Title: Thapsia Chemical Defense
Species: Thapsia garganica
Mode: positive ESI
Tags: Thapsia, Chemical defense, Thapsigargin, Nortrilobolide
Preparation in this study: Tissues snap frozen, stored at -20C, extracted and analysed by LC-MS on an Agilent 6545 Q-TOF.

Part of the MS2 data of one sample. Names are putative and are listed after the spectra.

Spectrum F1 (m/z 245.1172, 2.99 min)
43.0171 (37, C2H3O+), 67.0535 (5, C5H7+), 77.0378 (4, C6H5+), 85.0275 (24, C4H5O2+), 91.0542 (9, C7H7+), 105.0690 (21, C8H9+), 107.0856 (7, C8H11+), 109.0645 (7, C7H9O+), 115.0553 (7), 129.0698 (9, C10H9+), 131.0846 (4, C10H11+), 133.1012 (46, C10H13+), 141.0692 (32, C11H9+), 142.0774 (99, C11H10+•), 143.0850 (13, C11H11+), 145.1017 (14, C11H13+), 155.0865 (12), 156.0924 (63, C12H12+•), 157.1010 (100, C12H13+ (loss of C3H4O3)), 165.0687 (5, C13H9+ (loss of C2H8O3)), 166.0777 (14, C13H10+•), 171.1168 (44, C13H15+ (loss of C2H2O3)), 175.1112 (13, C12H15O+ (loss of C3H2O2)), 181.1006 (32, C14H13+ (loss of CH2O2 + H2O)), 184.0881 (5), 209.0968 (8), 212.0840 (8), 227.1050 (14, C15H15O2+ (loss of H2O))
Spectrum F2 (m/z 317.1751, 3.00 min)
41.0377 (49, C3H5+), 55.0537 (100, C4H7+), 67.0539 (17, C5H7+), 69.0691 (45, C5H9+), 77.0379 (15, C6H5+), 91.0531 (33, C7H7+), 103.0541 (46, C8H7+), 105.0697 (26, C8H9+), 115.0536 (26, C9H7+), 127.0542 (15, C10H7+), 128.0615 (23, C10H8+•), 129.0700 (30, C10H9+), 131.0473 (25), 131.0845 (13, C10H11+), 145.0638 (20, C10H9O+), 147.0439 (54, C9H7O2+), 147.0793 (17, C10H11O+), 157.0638 (16, C11H9O+), 159.0443 (15, C10H7O2+), 160.0508 (16, C10H8O2+•), 161.0599 (14, C10H9O2+), 173.0601 (77, C11H9O2+), 174.0662 (35), 175.0747 (100, C11H11O2+), 176.0829 (12, C11H12O2+•), 187.0754 (31, C12H11O2+), 188.0820 (15, C12H12O2+•), 234.0885 (12, C13H14O4+•)
Spectrum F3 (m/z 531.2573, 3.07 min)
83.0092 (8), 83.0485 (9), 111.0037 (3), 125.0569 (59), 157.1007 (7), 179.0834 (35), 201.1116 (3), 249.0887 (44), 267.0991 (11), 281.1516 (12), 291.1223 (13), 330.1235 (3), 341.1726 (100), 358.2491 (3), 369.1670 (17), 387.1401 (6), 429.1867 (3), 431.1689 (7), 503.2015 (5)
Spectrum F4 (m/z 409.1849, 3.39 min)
57.0694 (100, C4H9+), 85.0644 (63, C5H9O+), 173.1167 (13, C9H17O3+), 191.0701 (5, C11H11O3+), 201.1118 (11, C10H17O4+), 209.0804 (12, C11H13O4+), 247.0961 (3)
Spectrum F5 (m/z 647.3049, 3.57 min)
85.0646 (1, C5H9O+), 125.0576 (2, C5H10NaO2+), 143.0855 (1), 161.0961 (2, C11H13O+), 189.0911 (2, C12H13O2+), 215.1077 (2), 231.1014 (4, C14H15O3+), 237.0880 (4, C14H14NaO2+), 255.0984 (2, C14H16NaO3+), 259.0951 (1), 267.1364 (1), 277.1068 (3, C15H17O5+), 295.1306 (11), 339.1569 (4), 355.1525 (3), 361.1628 (1), 383.1456 (6, C20H24NaO6+), 401.1580 (8), 441.2240 (2), 485.2149 (32, C25H34NaO8+), 486.2164 (2), 545.2349 (8), 587.2828 (33), 588.2863 (2), 647.3041 (100, C32H48NaO12+ precursor)
Spectrum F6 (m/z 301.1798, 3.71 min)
62.0602 (3), 81.0706 (8, C6H9+), 101.0228 (8, C4H5O3+), 105.0332 (3, C7H5O+), 107.0851 (3, C8H11+), 121.0636 (3, C8H9O+), 147.0823 (3), 159.0809 (3, C11H11O+), 171.1163 (4, C13H15+), 173.0966 (10, C12H13O+), 175.0750 (4, C11H11O2+), 185.0959 (45, C13H13O+), 189.0940 (3), 199.1115 (23, C14H15O+), 199.1483 (5, C15H19+), 201.1644 (6, C15H21+), 203.1063 (4, C13H15O2+ (loss of C6H10O)), 219.0994 (5), 223.1487 (6, C17H19+ (loss of C2H6O3)), 224.1507 (6), 227.1425 (45, C16H19O+ (loss of C3H6O2)), 228.1166 (4), 231.1010 (5, C14H15O3+ (loss of C5H10)), 233.1169 (10, C14H17O3+ (loss of C5H8)), 241.1573 (19, C17H21O+ (loss of C2H4O2)), 259.1343 (4), 269.1537 (10, C18H21O2+ (loss of CH4O)), 301.1789 (100, C19H25O3+ precursor)
Spectrum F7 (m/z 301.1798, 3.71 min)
41.0374 (23), 43.0541 (19, C3H7+), 53.0380 (30, C4H5+), 55.0538 (20, C4H7+), 65.0370 (25), 77.0387 (65, C6H5+), 79.0540 (40, C6H7+), 81.0691 (80, C6H9+), 91.0532 (92, C7H7+), 93.0696 (32, C7H9+), 105.0704 (30, C8H9+), 107.0488 (20, C7H7O+), 115.0530 (54, C9H7+), 117.0695 (24, C9H9+), 119.0515 (22), 128.0628 (64), 129.0706 (54), 141.0674 (33), 142.0774 (100, C11H10+•), 144.0920 (29), 145.1011 (26, C11H13+), 155.0850 (37, C12H11+), 156.0933 (57, C12H12+•), 157.1012 (62, C12H13+), 158.0724 (38, C11H10O+•), 170.0726 (50, C12H10O+•), 170.1071 (20), 183.1166 (26, C14H15+)
Spectrum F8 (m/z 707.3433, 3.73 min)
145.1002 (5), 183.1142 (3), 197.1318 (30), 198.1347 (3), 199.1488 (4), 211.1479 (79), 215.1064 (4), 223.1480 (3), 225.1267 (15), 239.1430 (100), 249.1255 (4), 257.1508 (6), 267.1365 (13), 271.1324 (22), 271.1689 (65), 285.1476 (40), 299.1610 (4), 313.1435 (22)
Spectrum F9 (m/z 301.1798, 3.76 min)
41.0370 (29), 43.0534 (48, C3H7+), 44.0488 (52), 53.0383 (28, C4H5+), 57.0334 (24, C3H5O+), 57.0695 (52, C4H9+), 62.0592 (56), 72.0882 (19), 77.0374 (72), 79.0532 (24, C6H7+), 91.0532 (100, C7H7+), 103.0540 (20, C8H7+), 117.0698 (38, C9H9+), 128.0618 (31, C10H8+•), 129.0696 (41, C10H9+), 131.0832 (24), 142.0763 (35), 143.0834 (41), 157.1010 (32, C12H13+), 158.0693 (26), 165.0658 (19), 166.0786 (30), 167.0848 (23, C13H11+), 171.0788 (54), 171.1177 (25), 183.0799 (28, C13H11O+), 197.0947 (29, C14H13O+), 199.1121 (26, C14H15O+)
Spectrum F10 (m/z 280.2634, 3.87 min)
41.0381 (37, C3H5+), 43.0534 (13, C3H7+), 44.0125 (17, CH2NO+), 44.0479 (6), 55.0176 (16, C3H3O+), 55.0534 (100, C4H7+), 57.0697 (22, C4H9+), 67.0535 (74, C5H7+), 69.0690 (48, C5H9+), 71.0849 (5, C5H11+), 72.0434 (7, C3H6NO+), 77.0372 (10), 79.0537 (9, C6H7+), 81.0695 (78, C6H9+), 83.0478 (7), 84.0458 (9), 84.0798 (14, C5H10N+), 86.0955 (4, C5H12N+), 91.0539 (9, C7H7+), 93.0702 (15, C7H9+), 95.0854 (31, C7H11+), 98.0590 (5, C5H8NO+), 98.0952 (6), 100.0736 (8), 105.0693 (11, C8H9+), 106.0726 (8), 109.1007 (9, C8H13+), 119.0853 (13, C9H11+)
Spectrum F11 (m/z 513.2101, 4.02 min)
55.0536 (1), 83.0493 (5, C5H7O+), 183.1005 (3, C10H15O3+), 193.0822 (1), 222.0834 (1), 223.0918 (2), 249.1127 (1), 289.1026 (2, C14H18NaO5+), 291.1226 (15, C16H19O5+), 307.1131 (1), 313.1008 (2), 367.1222 (2), 377.2662 (3), 378.2669 (1), 413.1584 (34), 510.1777 (1), 513.2101 (100, C26H34NaO9+ precursor)
Spectrum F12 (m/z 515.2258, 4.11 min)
55.0540 (1, C4H7+), 83.0492 (18, C5H7O+), 177.0535 (1), 291.1219 (21, C16H19O5+), 313.1041 (1, C16H18NaO5+), 317.2098 (2), 413.1548 (1, C21H26NaO7+), 414.3034 (1), 415.1712 (22, C21H28NaO7+), 416.1800 (1), 515.2245 (100, C26H36NaO9+ precursor)
Spectrum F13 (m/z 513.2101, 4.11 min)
55.0531 (3), 57.0699 (9, C4H9+), 83.0488 (100, C5H7O+), 83.0947 (3), 291.1233 (33, C16H19O5+), 413.1575 (50), 513.2079 (9, C26H34NaO9+ precursor)
Spectrum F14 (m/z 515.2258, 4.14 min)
55.0536 (1, C4H7+), 83.0492 (14, C5H7O+), 225.1082 (2, C10H18NaO4+), 247.0961 (1, C14H15O4+), 291.1216 (23, C16H19O5+), 292.1243 (1), 293.1290 (1), 391.1763 (1), 415.1717 (13, C21H28NaO7+), 415.2277 (1), 512.9614 (1), 513.1642 (1), 515.2250 (100, C26H36NaO9+ precursor)
Spectrum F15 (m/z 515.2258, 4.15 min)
55.0534 (4, C4H7+), 83.0488 (100, C5H7O+), 225.1101 (3), 291.1224 (50, C16H19O5+), 415.1729 (53), 515.2234 (9, C26H36NaO9+ precursor)
Spectrum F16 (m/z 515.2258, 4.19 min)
55.0536 (1, C4H7+), 83.0489 (13, C5H7O+), 291.1220 (33, C16H19O5+), 393.1909 (1), 415.1728 (20), 416.1771 (1), 515.2251 (100, C26H36NaO9+ precursor)
Spectrum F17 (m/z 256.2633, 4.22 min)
41.0383 (2), 43.0537 (11), 55.0523 (2), 57.0334 (2), 57.0694 (17, C4H9+), 58.0758 (3), 60.0434 (2), 71.0484 (2, C4H7O+), 71.0848 (15, C5H11+), 74.0600 (12, C3H8NO+), 81.0707 (3), 83.0839 (2), 85.0650 (3), 85.1001 (5, C6H13+), 88.0750 (43, C4H10NO+), 88.1101 (2), 97.1005 (4, C7H13+), 100.0724 (1), 102.0911 (19, C5H12NO+), 116.1070 (13, C6H14NO+), 158.1514 (3), 173.0732 (1), 219.2097 (2), 256.2625 (100, C16H34NO+ precursor)
Spectrum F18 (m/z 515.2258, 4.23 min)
57.0693 (7, C4H9+), 83.0488 (100, C5H7O+), 185.1157 (3), 225.1081 (3), 249.1098 (3), 291.1220 (48, C16H19O5+), 415.1722 (57), 515.2241 (12, C26H36NaO9+ precursor)
Spectrum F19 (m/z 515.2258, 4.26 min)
57.0688 (2, C4H9+), 58.0740 (1), 83.0485 (17, C5H7O+), 83.0876 (1), 85.0648 (3, C5H9O+), 185.1157 (1), 225.1080 (1, C10H18NaO4+), 245.1178 (1), 247.1339 (1), 290.1082 (1), 291.1218 (23, C16H19O5+), 292.1241 (1), 293.1270 (1), 391.1749 (1, C21H27O7+), 393.1879 (5), 413.1533 (1), 415.1707 (16, C21H28NaO7+), 415.4095 (1), 515.2247 (100, C26H36NaO9+ precursor)
Spectrum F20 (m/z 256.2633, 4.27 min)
41.0382 (17, C3H5+), 43.0532 (41, C3H7+), 57.0695 (100, C4H9+), 57.9348 (22), 58.0686 (11), 88.9536 (15), 99.9653 (8), 101.9616 (7), 119.9507 (22)
Spectrum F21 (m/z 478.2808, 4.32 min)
55.0532 (20, C4H7+), 60.0443 (7), 83.0488 (100, C5H7O+), 83.0958 (3), 95.0502 (4), 105.0692 (4), 137.1318 (6, C10H17+), 241.1226 (4), 241.1582 (16, C17H21O+), 269.1526 (8, C18H21O2+), 287.1615 (18), 347.1849 (12, C20H27O5+), 387.2154 (36, C23H31O5+ (loss of C3H9NO2)), 429.2240 (16, C25H33O6+ (loss of CH7NO))
Spectrum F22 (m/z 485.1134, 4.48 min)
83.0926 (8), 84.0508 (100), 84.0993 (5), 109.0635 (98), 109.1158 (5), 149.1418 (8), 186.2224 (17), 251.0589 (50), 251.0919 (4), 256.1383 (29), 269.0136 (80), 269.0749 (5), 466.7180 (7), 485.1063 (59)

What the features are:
F1 (245.1172): Ion formula C15H17O3+; adduct and structure open.
F2 (317.1751): C19H25O4+; most likely C19H24O4 as [M+H]+. No structure assigned.
F3 (531.2573): Not annotated.
F4 (409.1849): Best ion formula, uncertain: C21H29O8+.
F5 (647.3049): C32H48NaO12+; most likely C32H48O12 as [M+Na]+. No structure assigned. Class: Carboxylic acids and derivatives.
F6 (301.1798): Ion formula C19H25O3+; adduct and structure open.
F7 (301.1798): Ion formula C19H25O3+; adduct and structure open.
Possible structures for C19H24O3 [M+H]+ (probability): Androst-4-ene-3, 6, 17-trione, CC12CCC3C(CC(=O)C4=CC(=O)CCC43C)C1CCC2=O: 0.09; Prallethrin, C#CCC1=C(C)C(OC(=O)C2C(C=C(C)C)C2(C)C)CC1=O: 0.07; Cc1cc2c(cc1C(=O)O)C1(C)CCCC(C)(C)C1CC2=O: 0.03; not listed: 0.81
F8 (707.3433): No confident match or formula.
F9 (301.1798): Ion formula C19H25O3+; adduct and structure open.
F10 (280.2634): Ion formula C18H34NO+; adduct and structure open.
F11 (513.2101): C26H34NaO9+; most likely C26H34O9 as [M+Na]+. No structure assigned. Class: Benzodioxoles.
F12 (515.2258): C26H36NaO9+; most likely C26H36O9 as [M+Na]+. No structure assigned. Class: Benzodioxoles.
Possible structures for C26H36O9 [M+Na]+ (probability): CC=C(C)C(=O)OC(c1cc(OC)c2c(c1)OCO2)C(C)OC(=O)C(C)C(C)OC(=O)CC(C)C (in silico): 0.11; not listed: 0.89
F13 (513.2101): C26H34NaO9+; most likely C26H34O9 as [M+Na]+. No structure assigned. Class: Benzodioxoles.
F14 (515.2258): C26H36NaO9+; most likely C26H36O9 as [M+Na]+. No structure assigned. Class: Benzodioxoles.
Possible structures for C26H36O9 [M+Na]+ (probability): CC=C(C)C(=O)OC(c1cc(OC)c2c(c1)OCO2)C(C)OC(=O)C(C)C(C)OC(=O)CC(C)C (in silico): 0.11; not listed: 0.89
F15 (515.2258): C26H36NaO9+; most likely C26H36O9 as [M+Na]+. No structure assigned. Class: Benzodioxoles.
Possible structures for C26H36O9 [M+Na]+ (probability): CC=C(C)C(=O)OC(c1cc(OC)c2c(c1)OCO2)C(C)OC(=O)C(C)C(C)OC(=O)CC(C)C (in silico): 0.11; not listed: 0.89
F16 (515.2258): C26H36NaO9+; most likely C26H36O9 as [M+Na]+. No structure assigned. Class: Benzodioxoles.
Possible structures for C26H36O9 [M+Na]+ (probability): CC=C(C)C(=O)OC(c1cc(OC)c2c(c1)OCO2)C(C)OC(=O)C(C)C(C)OC(=O)CC(C)C (in silico): 0.11; not listed: 0.89
F17 (256.2633): C16H33NO, seen as [M+H]+. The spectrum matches Palmitamide, CCCCCCCCCCCCCCCC(N)=O (MSI level 2). The spectrum does not place double bonds or branches. (Lipids and lipid-like molecules / Fatty Acyls)
F18 (515.2258): C26H36NaO9+; most likely C26H36O9 as [M+Na]+. No structure assigned. Class: Benzodioxoles.
Possible structures for C26H36O9 [M+Na]+ (probability): CC=C(C)C(=O)OC(c1cc(OC)c2c(c1)OCO2)C(C)OC(=O)C(C)C(C)OC(=O)CC(C)C (in silico): 0.11; not listed: 0.89
F19 (515.2258): C26H36NaO9+; most likely C26H36O9 as [M+Na]+. No structure assigned. Class: Benzodioxoles.
Possible structures for C26H36O9 [M+Na]+ (probability): CC=C(C)C(=O)OC(c1cc(OC)c2c(c1)OCO2)C(C)OC(=O)C(C)C(C)OC(=O)CC(C)C (in silico): 0.11; not listed: 0.89
F20 (256.2633): Ion formula C16H34NO+; adduct and structure open.
F21 (478.2808): C26H40NO7+; most likely C26H36O7 as [M+NH4]+. No structure assigned.
F22 (485.1134): No annotation.
